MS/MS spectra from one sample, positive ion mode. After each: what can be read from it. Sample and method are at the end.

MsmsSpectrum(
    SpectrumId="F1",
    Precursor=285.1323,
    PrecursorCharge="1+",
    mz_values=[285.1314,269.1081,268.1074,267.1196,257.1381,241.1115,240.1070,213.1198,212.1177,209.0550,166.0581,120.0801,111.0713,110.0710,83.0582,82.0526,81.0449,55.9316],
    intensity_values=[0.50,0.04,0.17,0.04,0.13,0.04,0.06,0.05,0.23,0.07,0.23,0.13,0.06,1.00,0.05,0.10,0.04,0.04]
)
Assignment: Composition C15H17N4O2+; not identified further. Class: Carboxylic acids and derivatives. Estimated probability 1.00. Eluted at 0.7 min.
Peaks:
  285.1314 C15H17N4O2+ (precursor)
  268.1074 C15H14N3O2+ (NH3 lost)
  257.1381 C14H17N4O+ (CO lost)
  212.1177 C13H14N3+ (C2H3NO2 lost)
  120.0801 C8H10N+
  110.0710 C5H8N3+
Candidates, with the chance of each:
  CYCLO(-HIS-PHE), O=C1NC(Cc2cnc[nH]2)C(=O)NC1Cc1ccccc1 as [M+H]+ 0.49
  Phe-his, NC(Cc1ccccc1)C(=O)NC(Cc1cnc[nH]1)C(=O)O as [M+H-H2O]+ 0.14
  not listed 0.37

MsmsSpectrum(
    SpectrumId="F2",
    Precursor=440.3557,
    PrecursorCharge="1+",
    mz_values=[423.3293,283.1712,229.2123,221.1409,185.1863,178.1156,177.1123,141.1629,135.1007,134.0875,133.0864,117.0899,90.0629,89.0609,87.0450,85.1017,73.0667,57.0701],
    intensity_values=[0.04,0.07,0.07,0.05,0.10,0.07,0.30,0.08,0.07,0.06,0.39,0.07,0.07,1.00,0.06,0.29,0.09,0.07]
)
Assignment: C22H50NO7+; most likely C22H46O7 as [M+NH4]+. No structure assigned. Class: Organooxygen compounds. Estimated probability 0.96. Eluted at 2.4 min.
Peaks:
  423.3293 C22H47O7+ (NH3 lost)
  177.1123 C8H17O4+
  141.1629 C10H21+
  135.1007 C6H15O3+
  133.0864 C6H13O3+
  117.0899 C6H13O2+
  89.0609 C4H9O2+
  87.0450 C4H7O2+
  85.1017 C6H13+
  57.0701 C4H9+
Candidates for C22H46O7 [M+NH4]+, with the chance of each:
  CCCCCCCCCCOCCOCCOCCOCCOCCOCCO 0.45
  CC(C)CCCCCCCOCCOCCOCCOCCOCCOCCO 0.06
  not listed 0.49

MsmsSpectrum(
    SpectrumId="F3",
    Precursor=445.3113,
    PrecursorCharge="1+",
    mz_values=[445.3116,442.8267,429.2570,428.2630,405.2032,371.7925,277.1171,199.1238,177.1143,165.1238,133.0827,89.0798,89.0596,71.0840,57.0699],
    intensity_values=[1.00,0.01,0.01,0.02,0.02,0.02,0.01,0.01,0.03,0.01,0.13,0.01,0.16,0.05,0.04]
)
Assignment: C22H46NaO7+; most likely C22H46O7 as [M+Na]+. No structure assigned. Class: Organooxygen compounds. Another ion of the same compound would help confirm this. Estimated probability 0.93. Eluted at 2.4 min.
Peaks:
  445.3116 C22H46NaO7+ (precursor)
  89.0596 C4H9O2+
  71.0840 C5H11+
  57.0699 C4H9+

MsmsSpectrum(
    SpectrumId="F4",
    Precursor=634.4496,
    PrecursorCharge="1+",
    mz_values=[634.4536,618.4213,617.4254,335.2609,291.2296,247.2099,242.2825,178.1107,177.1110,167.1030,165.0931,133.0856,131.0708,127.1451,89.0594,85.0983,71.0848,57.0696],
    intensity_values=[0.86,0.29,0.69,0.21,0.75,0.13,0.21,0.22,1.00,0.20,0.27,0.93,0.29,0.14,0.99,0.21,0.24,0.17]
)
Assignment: Composition C33H64NO10+; not identified further. Estimated probability 1.00. Eluted at 2.5 min.
Peaks:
  634.4536 C33H64NO10+ (precursor)
  618.4213 C32H60NO10+ (CH4 lost)
  617.4254 C33H61O10+ (NH3 lost)
  291.2296 C19H31O2+
  242.2825 C16H36N+
  177.1110 C8H17O4+
  133.0856 C6H13O3+
  131.0708 C6H11O3+
  89.0594 C4H9O2+
  71.0848 C5H11+
  57.0696 C4H9+

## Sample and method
Source: Antarctic bacteria
Acquired on: Agilent QTOF
Study: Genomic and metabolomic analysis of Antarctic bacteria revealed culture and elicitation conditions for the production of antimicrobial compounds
Keywords: Metabolome, Antarctic, Bacteria
